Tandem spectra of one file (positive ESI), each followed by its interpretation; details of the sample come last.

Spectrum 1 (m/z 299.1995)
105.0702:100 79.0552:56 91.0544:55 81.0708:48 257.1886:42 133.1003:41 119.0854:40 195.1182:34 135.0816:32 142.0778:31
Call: The ion is C20H27O2+. (p = 0.97). Retention 658 s.
Peak formulas, by exact mass: m/z 79.0552 C6H7+ | m/z 81.0708 C6H9+ | m/z 91.0544 C7H7+ | m/z 105.0702 C8H9+ (C12H18O2 lost) | m/z 119.0854 C9H11+ (C11H16O2 lost) | m/z 133.1003 C10H13+ (C10H14O2 lost) | m/z 142.0778 C11H10+•

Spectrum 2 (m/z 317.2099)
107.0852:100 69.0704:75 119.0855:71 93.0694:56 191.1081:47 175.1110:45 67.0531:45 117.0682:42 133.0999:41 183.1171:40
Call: The ion is C20H29O3+. (p = 1.00). Retention 658 s.
Peak formulas, by exact mass: m/z 69.0704 C5H9+ | m/z 93.0694 C7H9+ | m/z 107.0852 C8H11+ | m/z 119.0855 C9H11+ (C11H18O3 lost) | m/z 175.1110 C12H15O+ (C8H14O2 lost) | m/z 183.1171 C14H15+ (C6H14O3 lost)
Structure candidates for C20H28O3 [M+H]+, most likely first: hydroxyretinoate, CC(C=CC1=C(C)C(O)CCC1(C)C)=CC=CC(C)=CC(=O)O (0.19) | 5,6-epoxyretinoate, CC(C=CC12OC1(C)CCCC2(C)C)=CC=CC(C)=CC(=O)O (0.15) | 18-hydroxyretinoate, CC(C=CC1=C(CO)CCCC1(C)C)=CC=CC(C)=CC(=O)O (0.10) | other (0.56)

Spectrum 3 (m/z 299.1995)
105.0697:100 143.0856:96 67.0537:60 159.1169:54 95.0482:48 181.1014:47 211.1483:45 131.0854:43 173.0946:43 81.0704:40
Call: The ion is C20H27O2+. (p = 0.97). Retention 659 s.
Peak formulas, by exact mass: m/z 67.0537 C5H7+ | m/z 81.0704 C6H9+ | m/z 95.0482 C6H7O+ | m/z 105.0697 C8H9+ (C12H18O2 lost) | m/z 131.0854 C10H11+ (C10H16O2 lost) | m/z 143.0856 C11H11+ (C9H16O2 lost) | m/z 159.1169 C12H15+ (C8H12O2 lost) | m/z 181.1014 C14H13+ (C6H14O2 lost) | m/z 211.1483 C16H19+ (C4H8O2 lost)

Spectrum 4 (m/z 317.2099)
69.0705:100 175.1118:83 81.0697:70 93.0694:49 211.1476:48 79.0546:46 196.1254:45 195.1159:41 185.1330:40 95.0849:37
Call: Likely formula C20H28O3 ([M+H]+, ion C20H29O3+). (p = 0.92). Retention 661 s.
Peak formulas, by exact mass: m/z 69.0705 C5H9+ | m/z 79.0546 C6H7+ | m/z 81.0697 C6H9+ | m/z 93.0694 C7H9+ | m/z 95.0849 C7H11+ | m/z 175.1118 C12H15O+ (C8H14O2 lost) | m/z 185.1330 C14H17+ (C6H12O3 lost) | m/z 196.1254 C15H16+• | m/z 211.1476 C16H19+ (C4H10O3 lost)

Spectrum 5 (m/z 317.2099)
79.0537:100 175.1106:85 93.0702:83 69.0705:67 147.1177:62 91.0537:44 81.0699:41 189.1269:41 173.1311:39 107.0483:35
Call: The ion is C20H29O3+. (p = 0.99). Retention 663 s.
Peak formulas, by exact mass: m/z 69.0705 C5H9+ | m/z 79.0537 C6H7+ | m/z 81.0699 C6H9+ | m/z 91.0537 C7H7+ | m/z 93.0702 C7H9+ | m/z 107.0483 C7H7O+ | m/z 147.1177 C11H15+ (C9H14O3 lost) | m/z 189.1269 C13H17O+ (C7H12O2 lost)
Structure candidates for C20H28O3 [M+H]+, most likely first: hydroxyretinoate, CC(C=CC1=C(C)C(O)CCC1(C)C)=CC=CC(C)=CC(=O)O (0.23) | CC(C=CC=C(C)C1C=C2C(C)(C)CCCC2(C)O1)=CC(=O)O (0.04) | C=C1CCC2C(C)(C)C(O)CCC2(C)C1C=CC1=CC(=O)OC1 (0.04) | other (0.69)

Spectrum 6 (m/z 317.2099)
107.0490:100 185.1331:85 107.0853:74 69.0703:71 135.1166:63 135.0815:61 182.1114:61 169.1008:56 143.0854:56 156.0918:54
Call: The ion is C20H29O3+. (p = 0.99). Retention 664 s.
Peak formulas, by exact mass: m/z 69.0703 C5H9+ | m/z 107.0490 C7H7O+ | m/z 107.0853 C8H11+ | m/z 135.0815 C9H11O+ (C11H18O2 lost) | m/z 135.1166 C10H15+ (C10H14O3 lost) | m/z 143.0854 C11H11+ (C9H18O3 lost) | m/z 169.1008 C13H13+ (C7H16O3 lost) | m/z 185.1331 C14H17+ (C6H12O3 lost)
Structure candidates for C20H28O3 [M+H]+, most likely first: 5,6-epoxyretinoate, CC(C=CC12OC1(C)CCCC2(C)C)=CC=CC(C)=CC(=O)O (0.09) | hydroxyretinoate, CC(C=CC1=C(C)C(O)CCC1(C)C)=CC=CC(C)=CC(=O)O (0.08) | other (0.83)

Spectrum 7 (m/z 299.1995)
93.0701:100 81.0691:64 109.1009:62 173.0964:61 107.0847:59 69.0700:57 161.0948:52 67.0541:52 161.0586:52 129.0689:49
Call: The ion is C20H27O2+. (p = 1.00). Retention 664 s.
Peak formulas, by exact mass: m/z 67.0541 C5H7+ | m/z 69.0700 C5H9+ | m/z 81.0691 C6H9+ | m/z 93.0701 C7H9+ | m/z 107.0847 C8H11+ (C12H16O2 lost) | m/z 109.1009 C8H13+ (C12H14O2 lost) | m/z 173.0964 C12H13O+ (C8H14O lost)

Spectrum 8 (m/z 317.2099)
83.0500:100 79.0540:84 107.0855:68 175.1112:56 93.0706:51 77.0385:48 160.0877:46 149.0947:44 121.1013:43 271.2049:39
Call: Likely formula C20H28O3 ([M+H]+, ion C20H29O3+). (p = 0.94). Retention 666 s.
Peak formulas, by exact mass: m/z 77.0385 C6H5+ | m/z 79.0540 C6H7+ | m/z 83.0500 C5H7O+ | m/z 93.0706 C7H9+ | m/z 107.0855 C8H11+ | m/z 121.1013 C9H13+ (C11H16O3 lost) | m/z 160.0877 C11H12O+• | m/z 175.1112 C12H15O+ (C8H14O2 lost) | m/z 271.2049 C19H27O+ (CH2O2 lost)
Structure candidates for C20H28O3 [M+H]+, most likely first: 5,6-epoxyretinoate, CC(C=CC12OC1(C)CCCC2(C)C)=CC=CC(C)=CC(=O)O (0.16) | hydroxyretinoate, CC(C=CC1=C(C)C(O)CCC1(C)C)=CC=CC(C)=CC(=O)O (0.09) | Spongia-13(16),14-dien-19-oic acid, CC1(C(=O)O)CCCC2(C)C1CCC1(C)c3cocc3CCC12 (0.07) | Hardwickic acid, CC1CCC2(C)C(C(=O)O)=CCCC2C1(C)CCc1ccoc1 (0.07) | C=CC1(C)CC2CCC3C(C)(C(=O)O)CCCC3(C)C2=CC1=O (0.05) | other (0.56)

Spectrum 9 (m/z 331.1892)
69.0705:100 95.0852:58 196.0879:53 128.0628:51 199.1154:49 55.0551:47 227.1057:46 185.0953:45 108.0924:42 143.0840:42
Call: The ion is C20H27O4+. (p = 0.99). Retention 670 s.
Peak formulas, by exact mass: m/z 55.0551 C4H7+ | m/z 69.0705 C5H9+ | m/z 95.0852 C7H11+ | m/z 128.0628 C10H8+• | m/z 185.0953 C13H13O+ (C7H14O3 lost) | m/z 196.0879 C14H12O+•

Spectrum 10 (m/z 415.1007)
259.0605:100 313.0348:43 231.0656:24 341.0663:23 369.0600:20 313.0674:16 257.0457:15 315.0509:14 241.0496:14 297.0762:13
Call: The ion is C21H19O9+. (p = 1.00). Retention 672 s.
Peak formulas, by exact mass: m/z 231.0656 C13H11O4+ (C8H8O5 lost) | m/z 241.0496 C14H9O4+ (C7H10O5 lost) | m/z 257.0457 C14H9O5+ (C7H10O4 lost) | m/z 259.0605 C14H11O5+ (C7H8O4 lost) | m/z 297.0762 C17H13O5+ (C4H6O4 lost) | m/z 313.0348 C16H9O7+ (C5H10O2 lost) | m/z 315.0509 C16H11O7+ (C5H8O2 lost) | m/z 341.0663 C18H13O7+ (C3H6O2 lost) | m/z 369.0600 C19H13O8+ (C2H6O lost)

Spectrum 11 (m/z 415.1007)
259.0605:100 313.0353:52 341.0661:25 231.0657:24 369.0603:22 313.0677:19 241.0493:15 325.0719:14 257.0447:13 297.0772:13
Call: The ion is C21H19O9+. (p = 1.00). Retention 673 s.
Peak formulas, by exact mass: m/z 231.0657 C13H11O4+ (C8H8O5 lost) | m/z 241.0493 C14H9O4+ (C7H10O5 lost) | m/z 257.0447 C14H9O5+ (C7H10O4 lost) | m/z 259.0605 C14H11O5+ (C7H8O4 lost) | m/z 297.0772 C17H13O5+ (C4H6O4 lost) | m/z 313.0353 C16H9O7+ (C5H10O2 lost) | m/z 325.0719 C18H13O6+ (C3H6O3 lost) | m/z 341.0661 C18H13O7+ (C3H6O2 lost) | m/z 369.0603 C19H13O8+ (C2H6O lost)

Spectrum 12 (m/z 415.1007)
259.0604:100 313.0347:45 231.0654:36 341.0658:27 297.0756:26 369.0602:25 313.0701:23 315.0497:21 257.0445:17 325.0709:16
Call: The ion is C21H19O9+. (p = 1.00). Retention 678 s.
Peak formulas, by exact mass: m/z 231.0654 C13H11O4+ (C8H8O5 lost) | m/z 257.0445 C14H9O5+ (C7H10O4 lost) | m/z 259.0604 C14H11O5+ (C7H8O4 lost) | m/z 297.0756 C17H13O5+ (C4H6O4 lost) | m/z 313.0347 C16H9O7+ (C5H10O2 lost) | m/z 313.0701 C17H13O6+ (C4H6O3 lost) | m/z 315.0497 C16H11O7+ (C5H8O2 lost) | m/z 325.0709 C18H13O6+ (C3H6O3 lost) | m/z 341.0658 C18H13O7+ (C3H6O2 lost) | m/z 369.0602 C19H13O8+ (C2H6O lost)

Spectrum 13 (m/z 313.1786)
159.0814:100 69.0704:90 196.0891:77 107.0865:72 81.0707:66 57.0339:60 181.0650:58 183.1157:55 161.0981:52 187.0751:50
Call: The ion is C20H25O3+. (p = 0.93). Retention 684 s.
Peak formulas, by exact mass: m/z 57.0339 C3H5O+ | m/z 69.0704 C5H9+ | m/z 81.0707 C6H9+ | m/z 107.0865 C8H11+ | m/z 159.0814 C11H11O+ (C9H14O2 lost) | m/z 181.0650 C13H9O+ (C7H16O2 lost) | m/z 187.0751 C12H11O2+ (C8H14O lost) | m/z 196.0891 C14H12O+•

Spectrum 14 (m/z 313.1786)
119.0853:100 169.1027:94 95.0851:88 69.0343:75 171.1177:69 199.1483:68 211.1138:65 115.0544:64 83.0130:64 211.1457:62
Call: The ion is C20H25O3+. (p = 0.94). Retention 690 s.
Peak formulas, by exact mass: m/z 69.0343 C4H5O+ | m/z 83.0130 C4H3O2+ | m/z 95.0851 C7H11+ | m/z 115.0544 C9H7+ (C11H18O3 lost) | m/z 119.0853 C9H11+ (C11H14O3 lost) | m/z 171.1177 C13H15+ (C7H10O3 lost) | m/z 199.1483 C15H19+ (C5H6O3 lost)

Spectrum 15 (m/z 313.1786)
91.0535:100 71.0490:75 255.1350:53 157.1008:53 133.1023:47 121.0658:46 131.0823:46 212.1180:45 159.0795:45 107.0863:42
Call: The ion is C20H25O3+. (p = 0.97). Retention 691 s.
Peak formulas, by exact mass: m/z 71.0490 C4H7O+ | m/z 91.0535 C7H7+ | m/z 107.0863 C8H11+ | m/z 121.0658 C8H9O+ (C12H16O2 lost) | m/z 157.1008 C12H13+ (C8H12O3 lost) | m/z 159.0795 C11H11O+ (C9H14O2 lost)

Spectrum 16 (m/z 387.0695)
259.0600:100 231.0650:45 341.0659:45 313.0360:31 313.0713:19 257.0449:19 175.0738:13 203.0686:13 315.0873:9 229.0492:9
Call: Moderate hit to Stictic acid, COc1cc(C)c2c(c1C=O)Oc1c(c(C)c(O)c3c1C(O)OC3=O)OC2=O; C19H14O9 as [M+H]+. The formula is firmer than the structure. Compound class: Organic oxygen compounds > Organooxygen compounds. Retention 696 s.
Peak formulas, by exact mass: m/z 229.0492 C13H9O4+ (C6H6O5 lost) | m/z 231.0650 C13H11O4+ (C6H4O5 lost) | m/z 257.0449 C14H9O5+ (C5H6O4 lost) | m/z 259.0600 C14H11O5+ (C5H4O4 lost) | m/z 313.0713 C17H13O6+ (C2H2O3 lost) | m/z 315.0873 C17H15O6+ (C2O3 lost) | m/z 341.0659 C18H13O7+ (CH2O2 lost)

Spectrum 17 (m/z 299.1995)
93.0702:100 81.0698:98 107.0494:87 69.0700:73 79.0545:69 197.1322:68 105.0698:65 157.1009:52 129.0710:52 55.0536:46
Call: The ion is C20H27O2+. (p = 1.00). Retention 710 s.
Peak formulas, by exact mass: m/z 55.0536 C4H7+ | m/z 69.0700 C5H9+ | m/z 79.0545 C6H7+ | m/z 81.0698 C6H9+ | m/z 93.0702 C7H9+ | m/z 105.0698 C8H9+ (C12H18O2 lost) | m/z 107.0494 C7H7O+ (C13H20O lost) | m/z 157.1009 C12H13+ (C8H14O2 lost) | m/z 197.1322 C15H17+ (C5H10O2 lost)

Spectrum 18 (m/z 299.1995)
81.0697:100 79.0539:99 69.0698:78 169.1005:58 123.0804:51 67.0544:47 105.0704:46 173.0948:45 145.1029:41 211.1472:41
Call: The ion is C20H27O2+. (p = 1.00). Retention 711 s.
Peak formulas, by exact mass: m/z 67.0544 C5H7+ | m/z 69.0698 C5H9+ | m/z 79.0539 C6H7+ | m/z 81.0697 C6H9+ | m/z 105.0704 C8H9+ (C12H18O2 lost) | m/z 123.0804 C8H11O+ (C12H16O lost) | m/z 169.1005 C13H13+ (C7H14O2 lost)

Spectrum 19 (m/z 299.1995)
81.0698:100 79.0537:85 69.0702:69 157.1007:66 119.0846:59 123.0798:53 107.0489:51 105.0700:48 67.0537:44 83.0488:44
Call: The ion is C20H27O2+. (p = 1.00). Retention 712 s.
Peak formulas, by exact mass: m/z 67.0537 C5H7+ | m/z 69.0702 C5H9+ | m/z 79.0537 C6H7+ | m/z 81.0698 C6H9+ | m/z 83.0488 C5H7O+ | m/z 105.0700 C8H9+ (C12H18O2 lost) | m/z 107.0489 C7H7O+ (C13H20O lost) | m/z 119.0846 C9H11+ (C11H16O2 lost) | m/z 123.0798 C8H11O+ (C12H16O lost) | m/z 157.1007 C12H13+ (C8H14O2 lost)

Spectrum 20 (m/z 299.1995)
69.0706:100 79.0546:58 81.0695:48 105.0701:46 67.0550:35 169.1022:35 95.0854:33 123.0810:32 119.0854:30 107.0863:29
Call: The ion is C20H27O2+. (p = 1.00). Retention 713 s.
Peak formulas, by exact mass: m/z 67.0550 C5H7+ | m/z 69.0706 C5H9+ | m/z 79.0546 C6H7+ | m/z 81.0695 C6H9+ | m/z 95.0854 C7H11+ | m/z 105.0701 C8H9+ (C12H18O2 lost) | m/z 107.0863 C8H11+ (C12H16O2 lost) | m/z 119.0854 C9H11+ (C11H16O2 lost) | m/z 123.0810 C8H11O+ (C12H16O lost) | m/z 169.1022 C13H13+ (C7H14O2 lost)

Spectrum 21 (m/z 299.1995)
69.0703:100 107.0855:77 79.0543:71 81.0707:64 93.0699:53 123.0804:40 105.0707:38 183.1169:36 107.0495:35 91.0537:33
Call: The ion is C20H27O2+. (p = 1.00). Retention 714 s.
Peak formulas, by exact mass: m/z 69.0703 C5H9+ | m/z 79.0543 C6H7+ | m/z 81.0707 C6H9+ | m/z 91.0537 C7H7+ | m/z 93.0699 C7H9+ | m/z 105.0707 C8H9+ (C12H18O2 lost) | m/z 107.0495 C7H7O+ (C13H20O lost) | m/z 107.0855 C8H11+ (C12H16O2 lost) | m/z 123.0804 C8H11O+ (C12H16O lost) | m/z 183.1169 C14H15+ (C6H12O2 lost)

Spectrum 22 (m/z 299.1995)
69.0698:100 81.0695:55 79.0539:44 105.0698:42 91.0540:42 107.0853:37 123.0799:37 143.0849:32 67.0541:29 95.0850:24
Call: The ion is C20H27O2+. (p = 1.00). Retention 715 s.
Peak formulas, by exact mass: m/z 67.0541 C5H7+ | m/z 69.0698 C5H9+ | m/z 79.0539 C6H7+ | m/z 81.0695 C6H9+ | m/z 91.0540 C7H7+ | m/z 95.0850 C7H11+ | m/z 105.0698 C8H9+ (C12H18O2 lost) | m/z 107.0853 C8H11+ (C12H16O2 lost) | m/z 123.0799 C8H11O+ (C12H16O lost) | m/z 143.0849 C11H11+ (C9H16O2 lost)

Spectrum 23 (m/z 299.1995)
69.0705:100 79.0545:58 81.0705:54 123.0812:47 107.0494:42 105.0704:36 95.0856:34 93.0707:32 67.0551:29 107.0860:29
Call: The ion is C20H27O2+. (p = 1.00). Retention 716 s.
Peak formulas, by exact mass: m/z 67.0551 C5H7+ | m/z 69.0705 C5H9+ | m/z 79.0545 C6H7+ | m/z 81.0705 C6H9+ | m/z 93.0707 C7H9+ | m/z 95.0856 C7H11+ | m/z 105.0704 C8H9+ (C12H18O2 lost) | m/z 107.0494 C7H7O+ (C13H20O lost) | m/z 107.0860 C8H11+ (C12H16O2 lost) | m/z 123.0812 C8H11O+ (C12H16O lost)

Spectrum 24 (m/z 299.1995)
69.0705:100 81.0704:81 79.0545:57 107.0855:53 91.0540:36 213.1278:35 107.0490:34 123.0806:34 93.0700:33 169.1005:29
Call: The ion is C20H27O2+. (p = 1.00). Retention 717 s.
Peak formulas, by exact mass: m/z 69.0705 C5H9+ | m/z 79.0545 C6H7+ | m/z 81.0704 C6H9+ | m/z 91.0540 C7H7+ | m/z 93.0700 C7H9+ | m/z 107.0490 C7H7O+ (C13H20O lost) | m/z 107.0855 C8H11+ (C12H16O2 lost) | m/z 123.0806 C8H11O+ (C12H16O lost) | m/z 169.1005 C13H13+ (C7H14O2 lost) | m/z 213.1278 C15H17O+ (C5H10O lost)

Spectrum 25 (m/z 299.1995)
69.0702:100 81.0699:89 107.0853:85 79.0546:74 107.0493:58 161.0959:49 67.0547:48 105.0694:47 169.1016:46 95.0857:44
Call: The ion is C20H27O2+. (p = 1.00). Retention 719 s.
Peak formulas, by exact mass: m/z 67.0547 C5H7+ | m/z 69.0702 C5H9+ | m/z 79.0546 C6H7+ | m/z 81.0699 C6H9+ | m/z 95.0857 C7H11+ | m/z 105.0694 C8H9+ (C12H18O2 lost) | m/z 107.0493 C7H7O+ (C13H20O lost) | m/z 107.0853 C8H11+ (C12H16O2 lost) | m/z 161.0959 C11H13O+ (C9H14O lost) | m/z 169.1016 C13H13+ (C7H14O2 lost)

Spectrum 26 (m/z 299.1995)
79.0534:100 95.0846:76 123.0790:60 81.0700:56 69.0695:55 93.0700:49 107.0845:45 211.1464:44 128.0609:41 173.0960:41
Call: The ion is C20H27O2+. (p = 1.00). Retention 721 s.
Peak formulas, by exact mass: m/z 69.0695 C5H9+ | m/z 79.0534 C6H7+ | m/z 81.0700 C6H9+ | m/z 93.0700 C7H9+ | m/z 95.0846 C7H11+ | m/z 173.0960 C12H13O+ (C8H14O lost)

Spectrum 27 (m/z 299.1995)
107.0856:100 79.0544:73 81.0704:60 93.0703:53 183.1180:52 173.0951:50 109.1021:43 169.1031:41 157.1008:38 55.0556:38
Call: The ion is C20H27O2+. (p = 1.00). Retention 723 s.
Peak formulas, by exact mass: m/z 79.0544 C6H7+ | m/z 81.0704 C6H9+ | m/z 93.0703 C7H9+ | m/z 107.0856 C8H11+ (C12H16O2 lost) | m/z 109.1021 C8H13+ (C12H14O2 lost) | m/z 157.1008 C12H13+ (C8H14O2 lost)

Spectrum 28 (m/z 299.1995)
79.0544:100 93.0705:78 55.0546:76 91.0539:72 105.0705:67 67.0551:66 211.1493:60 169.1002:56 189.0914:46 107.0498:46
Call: The ion is C20H27O2+. (p = 1.00). Retention 724 s.
Peak formulas, by exact mass: m/z 55.0546 C4H7+ | m/z 67.0551 C5H7+ | m/z 79.0544 C6H7+ | m/z 91.0539 C7H7+ | m/z 93.0705 C7H9+ | m/z 105.0705 C8H9+ (C12H18O2 lost) | m/z 107.0498 C7H7O+ (C13H20O lost) | m/z 189.0914 C12H13O2+ (C8H14 lost)

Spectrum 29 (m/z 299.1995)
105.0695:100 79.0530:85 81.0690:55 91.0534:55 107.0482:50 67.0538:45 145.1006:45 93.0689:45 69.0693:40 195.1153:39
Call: The ion is C20H27O2+. (p = 1.00). Retention 725 s.
Peak formulas, by exact mass: m/z 67.0538 C5H7+ | m/z 69.0693 C5H9+ | m/z 81.0690 C6H9+ | m/z 91.0534 C7H7+ | m/z 93.0689 C7H9+ | m/z 105.0695 C8H9+ (C12H18O2 lost) | m/z 107.0482 C7H7O+ (C13H20O lost) | m/z 145.1006 C11H13+ (C9H14O2 lost)

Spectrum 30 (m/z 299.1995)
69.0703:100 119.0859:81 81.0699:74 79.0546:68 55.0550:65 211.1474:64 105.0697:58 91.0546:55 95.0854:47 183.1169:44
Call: The ion is C20H27O2+. (p = 1.00). Retention 726 s.
Peak formulas, by exact mass: m/z 55.0550 C4H7+ | m/z 69.0703 C5H9+ | m/z 79.0546 C6H7+ | m/z 81.0699 C6H9+ | m/z 91.0546 C7H7+ | m/z 95.0854 C7H11+ | m/z 105.0697 C8H9+ (C12H18O2 lost) | m/z 119.0859 C9H11+ (C11H16O2 lost) | m/z 183.1169 C14H15+ (C6H12O2 lost) | m/z 211.1474 C16H19+ (C4H8O2 lost)

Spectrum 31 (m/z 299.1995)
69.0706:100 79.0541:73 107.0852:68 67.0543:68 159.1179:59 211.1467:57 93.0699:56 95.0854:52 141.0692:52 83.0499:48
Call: The ion is C20H27O2+. (p = 1.00). Retention 727 s.
Peak formulas, by exact mass: m/z 67.0543 C5H7+ | m/z 69.0706 C5H9+ | m/z 79.0541 C6H7+ | m/z 83.0499 C5H7O+ | m/z 93.0699 C7H9+ | m/z 95.0854 C7H11+ | m/z 107.0852 C8H11+ (C12H16O2 lost) | m/z 141.0692 C11H9+ (C9H18O2 lost)

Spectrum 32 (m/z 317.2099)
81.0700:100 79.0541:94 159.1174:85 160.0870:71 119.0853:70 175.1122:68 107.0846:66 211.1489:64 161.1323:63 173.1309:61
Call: The ion is C20H29O3+. (p = 0.99). Retention 730 s.
Peak formulas, by exact mass: m/z 79.0541 C6H7+ | m/z 81.0700 C6H9+ | m/z 107.0846 C8H11+ | m/z 119.0853 C9H11+ (C11H18O3 lost) | m/z 159.1174 C12H15+ (C8H14O3 lost) | m/z 161.1323 C12H17+ (C8H12O3 lost) | m/z 175.1122 C12H15O+ (C8H14O2 lost) | m/z 211.1489 C16H19+ (C4H10O3 lost)

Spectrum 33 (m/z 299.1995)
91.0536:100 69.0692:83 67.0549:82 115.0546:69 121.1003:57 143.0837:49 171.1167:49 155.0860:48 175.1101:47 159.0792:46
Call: The ion is C20H27O2+. (p = 0.96). Retention 730 s.
Peak formulas, by exact mass: m/z 67.0549 C5H7+ | m/z 69.0692 C5H9+ | m/z 91.0536 C7H7+ | m/z 115.0546 C9H7+ (C11H20O2 lost) | m/z 121.1003 C9H13+ (C11H14O2 lost) | m/z 155.0860 C12H11+ (C8H16O2 lost) | m/z 171.1167 C13H15+ (C7H12O2 lost)

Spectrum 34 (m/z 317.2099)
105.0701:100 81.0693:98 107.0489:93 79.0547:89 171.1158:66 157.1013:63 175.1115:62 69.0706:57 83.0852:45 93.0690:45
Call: Likely formula C20H28O3 ([M+H]+, ion C20H29O3+). (p = 0.93). Retention 731 s.
Peak formulas, by exact mass: m/z 69.0706 C5H9+ | m/z 79.0547 C6H7+ | m/z 81.0693 C6H9+ | m/z 83.0852 C6H11+ | m/z 93.0690 C7H9+ | m/z 105.0701 C8H9+ | m/z 107.0489 C7H7O+ | m/z 157.1013 C12H13+ (C8H16O3 lost) | m/z 175.1115 C12H15O+ (C8H14O2 lost)
Structure candidates for C20H28O3 [M+H]+, most likely first: 5,6-epoxyretinoate, CC(C=CC12OC1(C)CCCC2(C)C)=CC=CC(C)=CC(=O)O (0.39) | CC(C=CC1C(C)C(=O)CCC1(C)C)=CC=CC(C)=CC(=O)O (0.05) | Solidagenone, CC1=CC(=O)C2C(C)(C)CCCC2(C)C1(O)CCc1ccoc1 (0.04) | other (0.52)

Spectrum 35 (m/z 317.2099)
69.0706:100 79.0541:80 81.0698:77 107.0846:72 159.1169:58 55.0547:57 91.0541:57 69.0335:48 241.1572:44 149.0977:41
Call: The ion is C20H29O3+. (p = 1.00). Retention 732 s.
Peak formulas, by exact mass: m/z 55.0547 C4H7+ | m/z 69.0335 C4H5O+ | m/z 69.0706 C5H9+ | m/z 79.0541 C6H7+ | m/z 81.0698 C6H9+ | m/z 91.0541 C7H7+ | m/z 107.0846 C8H11+ | m/z 159.1169 C12H15+ (C8H14O3 lost)

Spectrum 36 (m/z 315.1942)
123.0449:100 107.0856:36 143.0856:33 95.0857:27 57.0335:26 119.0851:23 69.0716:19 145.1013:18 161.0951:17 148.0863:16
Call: The ion is C20H27O3+. (p = 0.97). Retention 733 s.
Peak formulas, by exact mass: m/z 57.0335 C3H5O+ | m/z 95.0857 C7H11+ | m/z 107.0856 C8H11+ | m/z 119.0851 C9H11+ (C11H16O3 lost) | m/z 123.0449 C7H7O2+ (C13H20O lost) | m/z 143.0856 C11H11+ (C9H16O3 lost) | m/z 145.1013 C11H13+ (C9H14O3 lost)

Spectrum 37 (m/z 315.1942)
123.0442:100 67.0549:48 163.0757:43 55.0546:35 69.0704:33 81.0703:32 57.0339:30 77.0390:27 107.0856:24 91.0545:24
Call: The ion is C20H27O3+. (p = 1.00). Retention 738 s.
Peak formulas, by exact mass: m/z 55.0546 C4H7+ | m/z 57.0339 C3H5O+ | m/z 67.0549 C5H7+ | m/z 69.0704 C5H9+ | m/z 77.0390 C6H5+ | m/z 81.0703 C6H9+ | m/z 91.0545 C7H7+ | m/z 107.0856 C8H11+ | m/z 123.0442 C7H7O2+ (C13H20O lost) | m/z 163.0757 C10H11O2+ (C10H16O lost)

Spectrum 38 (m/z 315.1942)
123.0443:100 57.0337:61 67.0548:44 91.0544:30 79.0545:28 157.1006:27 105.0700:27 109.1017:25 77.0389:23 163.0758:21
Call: The ion is C20H27O3+. (p = 1.00). Retention 740 s.
Peak formulas, by exact mass: m/z 57.0337 C3H5O+ | m/z 67.0548 C5H7+ | m/z 77.0389 C6H5+ | m/z 79.0545 C6H7+ | m/z 91.0544 C7H7+ | m/z 105.0700 C8H9+ | m/z 109.1017 C8H13+ | m/z 123.0443 C7H7O2+ (C13H20O lost) | m/z 157.1006 C12H13+ (C8H14O3 lost) | m/z 163.0758 C10H11O2+ (C10H16O lost)

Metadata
Organism: Sandwithia guyanensis
Acquired on: 6520 Quadrupole Time-of-Flight LC/MS
Preparation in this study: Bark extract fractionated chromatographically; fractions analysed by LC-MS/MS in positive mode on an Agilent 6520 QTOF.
Fraction: F13
Material: bark
Title: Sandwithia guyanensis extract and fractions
